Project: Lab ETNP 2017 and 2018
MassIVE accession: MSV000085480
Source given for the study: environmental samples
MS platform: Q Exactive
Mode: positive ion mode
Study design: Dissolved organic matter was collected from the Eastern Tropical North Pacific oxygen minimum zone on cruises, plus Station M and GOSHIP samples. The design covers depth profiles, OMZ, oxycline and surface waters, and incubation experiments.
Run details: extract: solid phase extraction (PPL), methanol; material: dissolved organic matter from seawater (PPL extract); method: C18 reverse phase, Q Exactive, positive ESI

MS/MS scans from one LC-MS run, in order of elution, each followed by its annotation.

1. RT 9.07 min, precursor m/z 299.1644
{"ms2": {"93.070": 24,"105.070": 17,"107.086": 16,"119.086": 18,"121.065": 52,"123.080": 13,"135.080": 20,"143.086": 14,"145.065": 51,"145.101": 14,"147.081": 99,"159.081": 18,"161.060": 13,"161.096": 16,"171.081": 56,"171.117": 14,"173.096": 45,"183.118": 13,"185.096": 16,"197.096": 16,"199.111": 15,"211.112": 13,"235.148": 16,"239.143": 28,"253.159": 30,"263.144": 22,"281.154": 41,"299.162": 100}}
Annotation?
Peaks explained: 171.081 C12H11O+, 147.081 C10H11O+, 121.065 C8H9O+. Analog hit: prednisolone | CC12C=CC(=O)C=C1CCC1C2C(O)CC2(C)C1CCC2(O)C(=O)CO | [M+H-H2O]+ | delta -44.0262 | -C2H4O. That gives C19H23O3+. The link is tentative.

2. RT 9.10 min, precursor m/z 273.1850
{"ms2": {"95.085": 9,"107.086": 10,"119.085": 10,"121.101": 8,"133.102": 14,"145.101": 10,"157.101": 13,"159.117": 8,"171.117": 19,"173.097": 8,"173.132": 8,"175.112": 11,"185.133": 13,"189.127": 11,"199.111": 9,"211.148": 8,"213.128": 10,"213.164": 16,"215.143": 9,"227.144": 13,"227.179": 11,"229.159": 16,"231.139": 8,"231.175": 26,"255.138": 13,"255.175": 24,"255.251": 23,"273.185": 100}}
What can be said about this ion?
The ion is C18H25O2+. (p = 1.00)

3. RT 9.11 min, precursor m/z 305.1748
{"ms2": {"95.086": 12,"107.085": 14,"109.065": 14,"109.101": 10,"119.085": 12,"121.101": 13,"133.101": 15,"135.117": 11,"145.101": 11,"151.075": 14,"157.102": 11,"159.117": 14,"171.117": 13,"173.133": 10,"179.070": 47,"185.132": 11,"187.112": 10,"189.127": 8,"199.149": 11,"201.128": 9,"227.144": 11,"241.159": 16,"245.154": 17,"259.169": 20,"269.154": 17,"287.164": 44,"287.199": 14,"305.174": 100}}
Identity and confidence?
Fragment formulas: 287.164 C18H23O3+, 269.154 C18H21O2+, 259.169 C17H23O2+, 179.070 C10H11O3+. The ion is C18H25O4+. (p = 1.00)

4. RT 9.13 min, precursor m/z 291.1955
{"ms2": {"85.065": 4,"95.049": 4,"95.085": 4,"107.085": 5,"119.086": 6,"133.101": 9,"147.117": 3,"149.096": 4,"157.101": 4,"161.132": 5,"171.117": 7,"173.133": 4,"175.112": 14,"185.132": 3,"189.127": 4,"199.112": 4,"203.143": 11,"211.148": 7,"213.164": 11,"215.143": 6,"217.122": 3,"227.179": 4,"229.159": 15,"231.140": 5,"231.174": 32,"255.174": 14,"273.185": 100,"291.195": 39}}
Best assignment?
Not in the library, but it fragments like androstanedione (CC12CCC3C(CCC4CC(=O)CCC43C)C1CCC2=O) offset by +1.9793 = +O -CH2. Ion C18H27O3+, neutral C18H26O3. The link is tentative.

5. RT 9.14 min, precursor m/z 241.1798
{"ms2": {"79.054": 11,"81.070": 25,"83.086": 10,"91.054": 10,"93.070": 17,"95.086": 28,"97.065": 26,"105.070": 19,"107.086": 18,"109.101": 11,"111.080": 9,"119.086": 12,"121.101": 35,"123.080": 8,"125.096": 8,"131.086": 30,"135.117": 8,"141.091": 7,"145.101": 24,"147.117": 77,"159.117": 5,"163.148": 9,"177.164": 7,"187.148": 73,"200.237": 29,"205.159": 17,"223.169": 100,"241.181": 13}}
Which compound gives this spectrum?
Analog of FA 18:2;O; mass difference -56.0626, -C4H8. That gives C14H24O3 ([M+H]+). Probably C4H8 fewer (shorter chain); the site is not known. The formula is firmer than the structure.

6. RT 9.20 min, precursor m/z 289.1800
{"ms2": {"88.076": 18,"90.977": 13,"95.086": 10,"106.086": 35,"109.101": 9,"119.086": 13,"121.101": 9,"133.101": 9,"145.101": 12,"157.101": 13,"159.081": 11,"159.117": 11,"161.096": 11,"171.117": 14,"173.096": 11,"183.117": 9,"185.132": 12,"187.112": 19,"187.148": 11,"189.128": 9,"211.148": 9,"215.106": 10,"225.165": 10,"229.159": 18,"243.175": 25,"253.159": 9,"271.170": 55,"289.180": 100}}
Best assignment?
Fragment formulas: 271.170 C18H23O2+, 243.175 C17H23O+. The ion is C18H25O3+. (p = 0.99).
Chance of each structure for C18H24O3 [M+H]+: CC(=O)C=CC=C(C)C=CC1=C(C)C(=O)C(O)CC1(C)C (7%); Hynapene B, CC1=C(C=CC=CC(=O)O)C2C(C)CC(C)CC2CC1=O (3%); other (90%)

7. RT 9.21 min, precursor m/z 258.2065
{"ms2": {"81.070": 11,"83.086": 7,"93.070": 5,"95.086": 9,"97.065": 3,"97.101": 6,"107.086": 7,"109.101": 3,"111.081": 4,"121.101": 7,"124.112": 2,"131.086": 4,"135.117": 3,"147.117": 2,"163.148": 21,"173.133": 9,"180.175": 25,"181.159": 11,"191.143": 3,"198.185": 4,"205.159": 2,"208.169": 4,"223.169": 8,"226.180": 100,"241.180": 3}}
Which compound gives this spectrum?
The ion is C14H28NO3+. Class: Fatty Acyls. (p = 1.00)

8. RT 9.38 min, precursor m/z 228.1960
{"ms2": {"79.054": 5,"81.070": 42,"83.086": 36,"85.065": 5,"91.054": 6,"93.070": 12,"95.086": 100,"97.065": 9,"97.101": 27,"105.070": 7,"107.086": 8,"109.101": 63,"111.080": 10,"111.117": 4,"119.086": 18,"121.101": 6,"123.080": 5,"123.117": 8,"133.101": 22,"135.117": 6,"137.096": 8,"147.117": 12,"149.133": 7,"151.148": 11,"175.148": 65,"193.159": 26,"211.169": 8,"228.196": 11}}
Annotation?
Main product ions: 175.148 C13H19+, 109.101 C8H13+, 95.086 C7H11+. The ion is C13H26NO2+. Class: Fatty Acyls. (p = 1.00)

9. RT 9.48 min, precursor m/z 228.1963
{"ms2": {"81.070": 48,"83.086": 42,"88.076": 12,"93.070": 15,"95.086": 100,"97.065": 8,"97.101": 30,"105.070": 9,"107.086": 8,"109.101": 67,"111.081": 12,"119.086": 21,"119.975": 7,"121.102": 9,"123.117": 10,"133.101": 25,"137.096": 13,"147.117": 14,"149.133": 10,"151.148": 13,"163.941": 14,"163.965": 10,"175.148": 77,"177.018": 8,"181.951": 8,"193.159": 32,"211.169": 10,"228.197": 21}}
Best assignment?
The ion is C13H26NO2+. Class: Fatty Acyls. (p = 1.00)

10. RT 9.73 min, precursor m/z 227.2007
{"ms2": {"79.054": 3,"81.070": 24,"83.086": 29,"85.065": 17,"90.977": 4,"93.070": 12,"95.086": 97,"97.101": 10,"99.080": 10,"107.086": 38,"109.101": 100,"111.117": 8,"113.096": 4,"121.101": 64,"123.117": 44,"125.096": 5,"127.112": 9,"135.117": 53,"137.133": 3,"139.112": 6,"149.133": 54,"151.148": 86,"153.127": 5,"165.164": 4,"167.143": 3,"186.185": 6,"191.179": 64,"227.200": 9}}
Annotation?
Main product ions: 191.179 C14H23+, 151.148 C11H19+, 149.133 C11H17+, 121.101 C9H13+, 109.101 C8H13+, 95.086 C7H11+. The ion is C14H27O2+. (p = 1.00)

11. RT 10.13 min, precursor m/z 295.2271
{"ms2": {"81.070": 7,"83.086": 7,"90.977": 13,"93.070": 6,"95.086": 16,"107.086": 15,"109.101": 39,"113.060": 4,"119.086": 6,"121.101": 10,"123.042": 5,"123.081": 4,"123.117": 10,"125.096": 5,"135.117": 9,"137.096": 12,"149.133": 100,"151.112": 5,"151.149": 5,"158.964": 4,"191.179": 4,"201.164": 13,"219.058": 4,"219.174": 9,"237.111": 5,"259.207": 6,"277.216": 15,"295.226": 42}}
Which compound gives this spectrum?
The ion is C18H31O3+. (p = 0.99)

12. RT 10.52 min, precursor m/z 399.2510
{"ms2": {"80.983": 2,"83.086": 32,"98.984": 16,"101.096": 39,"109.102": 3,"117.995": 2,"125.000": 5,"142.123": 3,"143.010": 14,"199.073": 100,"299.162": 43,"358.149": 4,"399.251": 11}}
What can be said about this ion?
Fragments: 299.162 C12H28O6P+, 199.073 C6H16O5P+. C18H39O7P, seen as [M+H]+. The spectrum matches Tri(butoxyethyl)phosphate, CCCCOCCOP(=O)(OCCOCCCC)OCCOCCCC (MSI level 2). Class: Organic acids and derivatives / Organic phosphoric acids and derivatives.

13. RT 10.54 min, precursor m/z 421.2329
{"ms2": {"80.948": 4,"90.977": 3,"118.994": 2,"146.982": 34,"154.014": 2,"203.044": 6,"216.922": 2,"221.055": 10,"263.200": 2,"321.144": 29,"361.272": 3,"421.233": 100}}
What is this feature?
C18H39NaO7P+; most likely C18H39O7P as [M+Na]+. No structure assigned. (p = 0.98).
Chance of each structure for C18H39O7P [M+Na]+: Tri(butoxyethyl)phosphate, CCCCOCCOP(=O)(OCCOCCCC)OCCOCCCC (17%); other (83%)

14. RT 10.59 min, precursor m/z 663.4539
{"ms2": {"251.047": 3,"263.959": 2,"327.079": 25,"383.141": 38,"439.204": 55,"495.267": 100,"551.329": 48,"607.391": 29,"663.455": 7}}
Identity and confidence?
[M+H]+, C42H63O4P, CC(C)(C)c1ccc(OP(=O)(Oc2ccc(C(C)(C)C)cc2C(C)(C)C)Oc2ccc(C(C)(C)C)cc2C(C)(C)C)c(C(C)(C)C)c1, Tris(2,4-di-tert-butylphenyl)phosphate [level 2]. Class: Organic phosphoric acids and derivatives.

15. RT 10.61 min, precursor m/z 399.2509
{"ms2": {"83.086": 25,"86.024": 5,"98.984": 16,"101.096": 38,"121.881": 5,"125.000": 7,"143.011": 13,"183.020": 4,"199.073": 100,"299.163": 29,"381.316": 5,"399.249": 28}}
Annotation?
Tentative: Tri(butoxyethyl)phosphate (C18H39O7P, [M+H]+), CCCCOCCOP(=O)(OCCOCCCC)OCCOCCCC, or a close isomer. Belongs to Organic phosphoric acids and derivatives.

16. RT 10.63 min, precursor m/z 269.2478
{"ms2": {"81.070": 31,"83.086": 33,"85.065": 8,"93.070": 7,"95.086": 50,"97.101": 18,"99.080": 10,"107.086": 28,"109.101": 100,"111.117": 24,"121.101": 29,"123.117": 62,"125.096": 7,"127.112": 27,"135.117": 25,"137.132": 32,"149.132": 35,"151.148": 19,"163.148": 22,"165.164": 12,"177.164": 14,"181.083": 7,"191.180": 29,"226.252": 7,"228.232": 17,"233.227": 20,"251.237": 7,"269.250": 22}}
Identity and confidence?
The ion is C17H33O2+. (p = 1.00)

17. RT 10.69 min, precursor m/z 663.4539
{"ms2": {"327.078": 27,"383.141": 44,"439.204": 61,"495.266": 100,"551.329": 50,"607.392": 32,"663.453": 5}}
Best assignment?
[M+H]+, C42H63O4P, CC(C)(C)c1ccc(OP(=O)(Oc2ccc(C(C)(C)C)cc2C(C)(C)C)Oc2ccc(C(C)(C)C)cc2C(C)(C)C)c(C(C)(C)C)c1, Tris(2,4-di-tert-butylphenyl)phosphate [level 2]

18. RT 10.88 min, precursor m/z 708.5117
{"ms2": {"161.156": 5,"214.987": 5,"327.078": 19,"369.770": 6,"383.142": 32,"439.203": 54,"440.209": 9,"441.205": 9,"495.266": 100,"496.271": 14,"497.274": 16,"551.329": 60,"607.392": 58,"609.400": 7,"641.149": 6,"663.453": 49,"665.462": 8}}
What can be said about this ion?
Not annotated.

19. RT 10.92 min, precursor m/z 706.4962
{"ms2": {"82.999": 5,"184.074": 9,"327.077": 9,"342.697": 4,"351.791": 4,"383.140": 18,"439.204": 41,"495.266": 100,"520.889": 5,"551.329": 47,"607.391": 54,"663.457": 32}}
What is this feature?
No confident match or formula.

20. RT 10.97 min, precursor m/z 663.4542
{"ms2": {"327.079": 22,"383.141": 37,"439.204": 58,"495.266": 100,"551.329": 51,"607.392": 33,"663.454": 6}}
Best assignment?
C42H63O4P, seen as [M+H]+. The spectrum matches Tris(2,4-di-tert-butylphenyl)phosphate, CC(C)(C)c1cc(C(C)(C)C)ccc1OP(=O)(Oc1ccc(C(C)(C)C)cc1C(C)(C)C)Oc1ccc(C(C)(C)C)cc1C(C)(C)C (MSI level 2). May be an in-source fragment of 19.

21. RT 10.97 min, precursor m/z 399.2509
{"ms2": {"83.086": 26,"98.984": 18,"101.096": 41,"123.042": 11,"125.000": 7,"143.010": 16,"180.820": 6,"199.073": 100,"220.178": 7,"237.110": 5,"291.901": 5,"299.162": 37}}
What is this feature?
Formula C18H39O7P, ion [M+H]+. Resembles Tri(butoxyethyl)phosphate (CCCCOCCOP(=O)(OCCOCCCC)OCCOCCCC) but not peak for peak; possibly an isomer. Belongs to Organic acids and derivatives > Organic phosphoric acids and derivatives.

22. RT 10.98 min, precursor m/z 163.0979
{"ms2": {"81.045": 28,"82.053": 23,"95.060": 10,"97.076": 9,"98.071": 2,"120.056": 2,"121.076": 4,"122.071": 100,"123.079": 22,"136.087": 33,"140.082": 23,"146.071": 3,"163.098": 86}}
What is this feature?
Main product ions: 136.087 C7H10N3+, 122.071 C6H8N3+. The ion is C8H11N4+. (p = 1.00)
